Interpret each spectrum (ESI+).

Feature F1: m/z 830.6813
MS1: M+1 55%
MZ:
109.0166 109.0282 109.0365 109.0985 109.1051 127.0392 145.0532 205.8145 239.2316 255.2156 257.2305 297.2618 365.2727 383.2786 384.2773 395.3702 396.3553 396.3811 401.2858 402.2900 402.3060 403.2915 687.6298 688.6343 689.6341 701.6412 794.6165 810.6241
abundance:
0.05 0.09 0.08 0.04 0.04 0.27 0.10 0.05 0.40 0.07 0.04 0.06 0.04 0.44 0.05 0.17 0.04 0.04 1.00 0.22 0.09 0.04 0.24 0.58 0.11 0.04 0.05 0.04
The ion is C51H92NO7+. Class: Steroids and steroid derivatives. Observed at 6.0 min. Energy setting: 20.
Assigned peaks: 109.0282: C6H5O2+; 127.0392: C6H7O3+; 383.2786: C22H39O5+; 384.2773: C21H38NO5+; 395.3702: C29H47+; 401.2858: C29H37O+; 687.6298: C45H83O4+; 688.6343: C48H82NO+; 689.6341: C41H85O7+

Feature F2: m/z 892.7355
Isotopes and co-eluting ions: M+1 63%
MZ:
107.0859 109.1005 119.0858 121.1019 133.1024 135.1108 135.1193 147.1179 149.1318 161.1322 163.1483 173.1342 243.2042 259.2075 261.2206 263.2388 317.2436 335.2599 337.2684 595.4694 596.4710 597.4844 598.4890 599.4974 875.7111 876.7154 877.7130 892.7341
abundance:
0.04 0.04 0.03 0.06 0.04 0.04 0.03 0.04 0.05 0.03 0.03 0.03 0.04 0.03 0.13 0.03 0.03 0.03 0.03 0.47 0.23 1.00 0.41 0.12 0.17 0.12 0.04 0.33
The ion is C57H98NO6+. Class: Glycerolipids. Observed at 7.4 min. Energy setting: 20.
Assigned peaks: 109.1005: C8H13+; 147.1179: C11H15+; 149.1318: C11H17+; 261.2206: C18H29O+; 595.4694: C39H63O4+; 597.4844: C39H65O4+; 875.7111: C57H95O6+; 892.7341: C57H98NO6+ precursor

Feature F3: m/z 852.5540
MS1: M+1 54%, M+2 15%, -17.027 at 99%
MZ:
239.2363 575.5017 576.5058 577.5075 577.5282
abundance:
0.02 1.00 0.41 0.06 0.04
[M+NH4]+ of PI 34:2, C43H79O13P (rule-based lipid annotation). Observed at 3.7 min. Energy setting: 20.
Assigned peaks: 575.5017: C37H67O4+; 577.5282: C34H74O4P+

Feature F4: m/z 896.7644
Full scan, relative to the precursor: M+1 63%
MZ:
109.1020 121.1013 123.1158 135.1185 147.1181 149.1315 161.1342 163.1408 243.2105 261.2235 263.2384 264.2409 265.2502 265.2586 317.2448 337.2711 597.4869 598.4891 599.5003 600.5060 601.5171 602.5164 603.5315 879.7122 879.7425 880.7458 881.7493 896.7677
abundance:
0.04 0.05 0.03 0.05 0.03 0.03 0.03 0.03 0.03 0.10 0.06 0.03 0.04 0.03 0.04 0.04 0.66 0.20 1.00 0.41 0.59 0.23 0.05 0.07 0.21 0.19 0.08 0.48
The ion is C57H102NO6+. Class: Glycerolipids. Observed at 8.0 min. Energy setting: 20.
Assigned peaks: 263.2384: C18H31O+; 597.4869: C39H65O4+; 599.5003: C39H67O4+; 601.5171: C39H69O4+; 602.5164: C38H68NO4+; 603.5315: C39H71O4+; 879.7425: C57H99O6+; 880.7458: C56H98NO6+; 896.7677: C57H102NO6+ precursor

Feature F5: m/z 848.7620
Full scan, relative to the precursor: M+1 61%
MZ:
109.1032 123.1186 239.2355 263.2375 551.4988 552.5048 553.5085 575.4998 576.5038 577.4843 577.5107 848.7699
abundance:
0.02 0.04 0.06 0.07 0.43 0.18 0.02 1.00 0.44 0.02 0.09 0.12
Lipid: TG 50:2 (C53H98O6, [M+NH4]+). Sum composition; the individual chains are not resolved. Observed at 8.5 min. Energy setting: 20.
Assigned peaks: 239.2355: C16H31O+; 263.2375: C18H31O+; 575.4998: C37H67O4+; 848.7699: C53H102NO6+ precursor

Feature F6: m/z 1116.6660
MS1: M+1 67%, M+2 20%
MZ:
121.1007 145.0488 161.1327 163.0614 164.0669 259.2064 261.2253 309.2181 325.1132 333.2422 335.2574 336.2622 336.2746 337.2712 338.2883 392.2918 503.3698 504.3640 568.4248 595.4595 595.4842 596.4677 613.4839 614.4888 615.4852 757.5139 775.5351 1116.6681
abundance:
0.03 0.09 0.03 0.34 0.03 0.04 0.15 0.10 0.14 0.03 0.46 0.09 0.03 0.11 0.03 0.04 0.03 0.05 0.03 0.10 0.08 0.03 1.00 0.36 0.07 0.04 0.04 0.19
No annotation. Observed at 3.4 min. Energy setting: 20.

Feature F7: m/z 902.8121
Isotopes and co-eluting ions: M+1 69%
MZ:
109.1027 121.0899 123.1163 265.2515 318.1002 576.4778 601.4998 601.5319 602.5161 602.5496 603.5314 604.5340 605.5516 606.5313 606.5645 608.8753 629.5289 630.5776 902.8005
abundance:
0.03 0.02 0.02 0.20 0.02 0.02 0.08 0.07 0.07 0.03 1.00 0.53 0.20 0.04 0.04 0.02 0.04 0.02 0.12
The ion is C57H108NO6+. Class: Glycerolipids. Observed at 8.9 min. Energy setting: 20.
Assigned peaks: 265.2515: C18H33O+; 602.5161: C38H68NO4+; 603.5314: C39H71O4+; 604.5340: C38H70NO4+; 605.5516: C39H73O4+

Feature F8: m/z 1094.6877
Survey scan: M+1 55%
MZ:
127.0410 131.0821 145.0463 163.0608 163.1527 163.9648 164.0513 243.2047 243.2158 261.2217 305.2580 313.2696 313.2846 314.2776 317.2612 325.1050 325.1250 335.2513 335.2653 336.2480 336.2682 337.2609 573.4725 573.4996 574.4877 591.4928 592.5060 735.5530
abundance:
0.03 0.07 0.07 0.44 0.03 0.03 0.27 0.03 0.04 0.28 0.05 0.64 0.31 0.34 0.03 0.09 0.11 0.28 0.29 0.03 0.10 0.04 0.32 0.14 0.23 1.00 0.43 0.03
Not annotated. Observed at 3.7 min. Energy setting: 20.

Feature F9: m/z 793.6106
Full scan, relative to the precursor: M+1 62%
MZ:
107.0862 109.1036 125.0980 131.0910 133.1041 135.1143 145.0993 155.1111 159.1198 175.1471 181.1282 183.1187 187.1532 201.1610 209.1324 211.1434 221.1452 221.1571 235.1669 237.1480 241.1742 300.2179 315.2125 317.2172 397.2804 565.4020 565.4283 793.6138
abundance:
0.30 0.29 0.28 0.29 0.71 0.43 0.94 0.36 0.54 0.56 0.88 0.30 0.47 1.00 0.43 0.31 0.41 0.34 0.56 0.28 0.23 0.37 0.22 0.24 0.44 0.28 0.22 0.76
Not annotated. Observed at 5.9 min. Energy setting: 20.

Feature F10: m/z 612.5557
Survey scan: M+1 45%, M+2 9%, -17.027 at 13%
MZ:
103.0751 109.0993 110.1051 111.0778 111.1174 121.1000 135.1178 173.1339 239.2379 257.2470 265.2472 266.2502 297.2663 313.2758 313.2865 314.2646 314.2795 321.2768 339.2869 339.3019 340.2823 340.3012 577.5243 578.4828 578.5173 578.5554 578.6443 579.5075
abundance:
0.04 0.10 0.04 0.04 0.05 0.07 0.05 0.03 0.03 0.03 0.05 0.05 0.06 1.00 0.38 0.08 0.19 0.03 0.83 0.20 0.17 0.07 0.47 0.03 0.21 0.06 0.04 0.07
The ion is C37H74NO5+. Class: Glycerolipids. Observed at 5.4 min. Energy setting: 20.
Assigned peaks: 111.1174: C8H15+; 135.1178: C10H15+; 313.2865: C23H37+; 339.2869: C21H39O3+; 340.2823: C20H38NO3+; 578.5173: C36H68NO4+

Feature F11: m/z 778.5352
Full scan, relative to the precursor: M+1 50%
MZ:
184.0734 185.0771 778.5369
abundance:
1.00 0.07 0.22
Ion C44H77NO8P+, likely [M+H]+ of C44H76NO8P; structure open. Class: Glycerophospholipids. Observed at 3.6 min. Energy setting: 20.
Assigned peaks: 184.0734: C5H15NO4P+; 778.5369: C44H77NO8P+ precursor

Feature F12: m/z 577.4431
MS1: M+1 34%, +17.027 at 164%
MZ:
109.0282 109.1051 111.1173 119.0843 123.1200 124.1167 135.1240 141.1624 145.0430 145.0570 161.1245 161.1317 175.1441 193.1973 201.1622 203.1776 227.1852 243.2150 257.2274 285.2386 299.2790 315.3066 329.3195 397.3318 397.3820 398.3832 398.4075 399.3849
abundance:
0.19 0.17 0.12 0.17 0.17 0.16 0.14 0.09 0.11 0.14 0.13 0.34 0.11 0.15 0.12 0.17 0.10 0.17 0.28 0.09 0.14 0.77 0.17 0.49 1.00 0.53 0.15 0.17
The ion is C35H61O6+. Observed at 3.4 min. Energy setting: 20.
Possible structures for C35H60O6 [M+H]+ (probability): Daucosterol, CCC(CCC(C)C1CCC2C3CC=C4CC(OC5OC(CO)C(O)C(O)C5O)CCC4(C)C3CCC12C)C(C)C 9%; CC(C)C(C)CCC(C)C1CCC2C3=CCC4C(C)C(OC5OC(CO)C(O)C(O)C5O)CCC4(C)C3CCC21C 8%; CCC(CCC(C)C1CCC2C3CC=C4C(OC5OC(CO)C(O)C(O)C5O)CCCC4(C)C3CCC12C)C(C)C 5%; something else 78%
Assigned peaks: 109.0282: C6H5O2+; 111.1173: C8H15+; 119.0843: C9H11+; 161.1317: C12H17+; 201.1622: C15H21+; 257.2274: C19H29+; 315.3066: C23H39+; 329.3195: C24H41+; 397.3318: C24H45O4+; 397.3820: C29H49+

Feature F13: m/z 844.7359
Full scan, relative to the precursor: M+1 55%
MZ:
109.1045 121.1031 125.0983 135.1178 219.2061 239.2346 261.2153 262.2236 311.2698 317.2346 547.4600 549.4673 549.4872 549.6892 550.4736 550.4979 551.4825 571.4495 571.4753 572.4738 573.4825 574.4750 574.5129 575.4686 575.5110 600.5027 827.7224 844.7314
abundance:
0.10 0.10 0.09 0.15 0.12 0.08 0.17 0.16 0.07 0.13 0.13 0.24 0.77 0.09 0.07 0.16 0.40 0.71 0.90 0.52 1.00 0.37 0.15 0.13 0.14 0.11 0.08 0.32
[M+NH4]+ of TG 50:4, C53H94O6 (rule-based lipid annotation). Observed at 7.8 min. Energy setting: 20.
Assigned peaks: 135.1178: C10H15+; 549.4872: C35H65O4+; 571.4753: C37H63O4+; 575.4686: C36H63O5+; 600.5027: C38H66NO4+; 844.7314: C53H98NO6+ precursor

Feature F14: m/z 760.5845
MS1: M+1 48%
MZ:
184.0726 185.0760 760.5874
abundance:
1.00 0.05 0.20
Ion C42H83NO8P+, likely [M+H]+ of C42H82NO8P; structure open. Class: Glycerophospholipids. Observed at 4.5 min. Energy setting: 20.
Assigned peaks: 184.0726: C5H15NO4P+; 760.5874: C42H83NO8P+ precursor

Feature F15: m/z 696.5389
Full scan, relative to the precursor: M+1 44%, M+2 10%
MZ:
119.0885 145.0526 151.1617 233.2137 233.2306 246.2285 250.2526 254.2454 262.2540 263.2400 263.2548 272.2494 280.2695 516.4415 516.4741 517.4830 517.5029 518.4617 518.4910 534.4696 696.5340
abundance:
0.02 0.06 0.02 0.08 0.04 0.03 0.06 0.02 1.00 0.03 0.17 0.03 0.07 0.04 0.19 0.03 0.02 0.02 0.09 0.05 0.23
The ion is C40H74NO8+. Class: Sphingolipids. Observed at 3.8 min. Energy setting: 20.
Assigned peaks: 250.2526: C17H32N+; 262.2540: C18H32N+; 518.4910: C34H64NO2+; 696.5340: C40H74NO8+ precursor

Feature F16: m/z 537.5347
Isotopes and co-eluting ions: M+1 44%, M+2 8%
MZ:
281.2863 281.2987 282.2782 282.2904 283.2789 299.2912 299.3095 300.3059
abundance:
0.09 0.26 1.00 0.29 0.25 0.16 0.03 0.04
Ion C34H69N2O2+, likely [M+H]+ of C34H68N2O2; structure open. Class: Fatty Acyls. Observed at 4.7 min. Energy setting: 20.
Possible structures for C34H68N2O2 [M+H]+ (probability): N-[2-(hexadecanoylamino)ethyl]hexadecanamide, CCCCCCCCCCCCCCCC(=O)NCCNC(=O)CCCCCCCCCCCCCCC 49%; 2-hexyl-N-[2-(2-hexyldecanoylamino)ethyl]decanamide, CCCCCCCCC(CCCCCC)C(=O)NCCNC(=O)C(CCCCCC)CCCCCCCC 3%; something else 48%
Assigned peaks: 282.2782: C18H36NO+

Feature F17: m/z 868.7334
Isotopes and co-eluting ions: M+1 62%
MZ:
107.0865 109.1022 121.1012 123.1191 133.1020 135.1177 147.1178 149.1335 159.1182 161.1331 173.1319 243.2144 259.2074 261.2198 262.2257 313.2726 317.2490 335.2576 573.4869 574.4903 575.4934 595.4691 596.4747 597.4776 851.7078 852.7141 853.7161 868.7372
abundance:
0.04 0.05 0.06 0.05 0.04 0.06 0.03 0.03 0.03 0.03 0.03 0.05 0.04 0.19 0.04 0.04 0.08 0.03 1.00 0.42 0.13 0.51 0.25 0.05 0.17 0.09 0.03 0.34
Level 3: TG 52:6 | C55H94O6 | [M+NH4]+. Observed at 7.6 min. Energy setting: 20.
Assigned peaks: 107.0865: C8H11+; 109.1022: C8H13+; 135.1177: C10H15+; 261.2198: C18H29O+; 313.2726: C19H37O3+; 317.2490: C21H33O2+; 573.4869: C37H65O4+; 595.4691: C39H63O4+; 851.7078: C55H95O6+; 852.7141: C54H94NO6+; 868.7372: C55H98NO6+ precursor

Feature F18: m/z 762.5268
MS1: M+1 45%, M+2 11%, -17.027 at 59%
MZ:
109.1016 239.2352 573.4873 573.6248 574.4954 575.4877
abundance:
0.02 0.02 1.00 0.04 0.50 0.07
The ion is C40H77NO10P+. Class: Glycerophospholipids. Observed at 3.6 min. Energy setting: 20.
Assigned peaks: 573.4873: C37H65O4+; 574.4954: C33H69NO4P+; 575.4877: C33H67O7+

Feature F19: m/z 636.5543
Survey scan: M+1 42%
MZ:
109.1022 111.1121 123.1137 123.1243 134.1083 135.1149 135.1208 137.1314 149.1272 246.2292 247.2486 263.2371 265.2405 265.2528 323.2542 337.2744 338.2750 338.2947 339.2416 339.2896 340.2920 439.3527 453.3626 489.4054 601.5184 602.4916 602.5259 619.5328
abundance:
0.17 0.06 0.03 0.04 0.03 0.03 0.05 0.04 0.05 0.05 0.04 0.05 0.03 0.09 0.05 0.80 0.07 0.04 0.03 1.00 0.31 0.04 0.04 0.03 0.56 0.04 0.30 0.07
diacylglycerol; DG 18:1_18:2; C39H70O5; [M+NH4]+. Double-bond positions are not determined. Observed at 5.1 min. Energy setting: 20.
Assigned peaks: 109.1022: C8H13+; 263.2371: C18H31O+; 265.2528: C18H33O+; 337.2744: C21H37O3+; 339.2896: C21H39O3+; 601.5184: C39H69O4+; 619.5328: C39H71O5+

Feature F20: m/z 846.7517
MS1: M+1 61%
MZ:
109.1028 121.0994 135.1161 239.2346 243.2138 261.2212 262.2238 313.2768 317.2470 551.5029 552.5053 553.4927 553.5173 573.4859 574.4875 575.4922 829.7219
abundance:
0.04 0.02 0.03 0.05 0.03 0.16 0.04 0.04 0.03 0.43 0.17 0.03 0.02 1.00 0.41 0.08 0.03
The ion is C53H100NO6+. Class: Glycerolipids. Observed at 8.2 min. Energy setting: 20.
Assigned peaks: 261.2212: C18H29O+; 551.5029: C35H67O4+; 573.4859: C37H65O4+

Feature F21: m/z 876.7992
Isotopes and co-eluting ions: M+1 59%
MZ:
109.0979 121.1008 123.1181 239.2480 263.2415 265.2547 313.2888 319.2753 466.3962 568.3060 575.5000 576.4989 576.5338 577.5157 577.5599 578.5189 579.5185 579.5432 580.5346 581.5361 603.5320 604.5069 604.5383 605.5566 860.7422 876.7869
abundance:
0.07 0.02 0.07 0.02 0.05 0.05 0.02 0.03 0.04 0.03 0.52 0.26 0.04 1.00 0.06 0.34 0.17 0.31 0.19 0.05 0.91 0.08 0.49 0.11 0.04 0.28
The ion is C55H106NO6+. Class: Glycerolipids. Observed at 8.9 min. Energy setting: 20.
Assigned peaks: 123.1181: C9H15+; 265.2547: C18H33O+; 575.5000: C37H67O4+; 576.4989: C36H66NO4+; 576.5338: C37H70NO3+; 577.5157: C37H69O4+; 577.5599: C38H73O3+; 580.5346: C36H70NO4+; 603.5320: C39H71O4+

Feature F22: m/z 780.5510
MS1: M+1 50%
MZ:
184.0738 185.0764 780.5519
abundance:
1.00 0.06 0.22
Ion C44H79NO8P+, likely [M+H]+ of C44H78NO8P; structure open. Class: Glycerophospholipids. Observed at 3.8 min. Energy setting: 20.
Assigned peaks: 184.0738: C5H15NO4P+; 780.5519: C44H79NO8P+ precursor

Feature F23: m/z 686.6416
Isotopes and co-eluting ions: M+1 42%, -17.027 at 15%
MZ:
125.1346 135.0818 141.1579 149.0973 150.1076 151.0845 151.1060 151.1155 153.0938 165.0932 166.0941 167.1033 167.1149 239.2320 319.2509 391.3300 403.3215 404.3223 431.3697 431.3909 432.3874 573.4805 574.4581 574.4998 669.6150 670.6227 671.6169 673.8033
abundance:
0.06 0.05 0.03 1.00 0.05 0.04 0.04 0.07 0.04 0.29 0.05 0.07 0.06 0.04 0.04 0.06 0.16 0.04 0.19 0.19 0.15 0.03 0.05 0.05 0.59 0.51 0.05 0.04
Ion C45H84NO3+, likely [M+NH4]+ of C45H80O3; structure open. Observed at 8.6 min. Energy setting: 20.
Possible structures for C45H80O3 [M+NH4]+ (probability): CCCCCCCCCCCCCCCC(=O)Oc1c(C)c(C)c2c(c1C)CCC(C)(CCCC(C)CCCC(C)CCCC(C)C)O2 11%; CCCCCCCCCCCCCCCCC1(C)CCc2c(C)c(OC(=O)CCCCCCCCCCCCCCC)c(C)c(C)c2O1 11%; something else 78%
Assigned peaks: 135.0818: C9H11O+; 149.0973: C10H13O+; 403.3215: C26H43O3+; 431.3909: C29H51O2+; 669.6150: C45H81O3+

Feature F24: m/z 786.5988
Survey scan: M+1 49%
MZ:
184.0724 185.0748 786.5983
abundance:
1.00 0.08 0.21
The ion is C44H85NO8P+. Class: Glycerophospholipids. Observed at 4.6 min. Energy setting: 20.
Assigned peaks: 184.0724: C5H15NO4P+; 786.5983: C44H85NO8P+ precursor

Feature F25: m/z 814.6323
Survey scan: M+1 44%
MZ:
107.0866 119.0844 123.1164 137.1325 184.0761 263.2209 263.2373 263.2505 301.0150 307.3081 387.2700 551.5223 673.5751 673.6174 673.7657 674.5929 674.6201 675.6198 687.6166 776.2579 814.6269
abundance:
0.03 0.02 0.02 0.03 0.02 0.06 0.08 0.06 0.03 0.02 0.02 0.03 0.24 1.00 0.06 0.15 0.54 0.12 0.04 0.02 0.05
phosphatidylethanolamine; PE 41:2; C46H88NO8P; [M+H]+. Observed at 5.8 min. Energy setting: 20.
Assigned peaks: 263.2209: C14H31O4+; 263.2373: C18H31O+; 673.5751: C43H77O5+; 673.6174: C44H81O4+; 674.6201: C40H85NO4P+; 814.6269: C46H89NO8P+ precursor

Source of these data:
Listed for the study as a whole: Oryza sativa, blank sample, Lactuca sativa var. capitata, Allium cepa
MS platform: Waters Xevo G2 Q-Tof
Sample: organism: Cucurbita maxima; tissue: fruit storage parenchyma(fruit flesh)
Study: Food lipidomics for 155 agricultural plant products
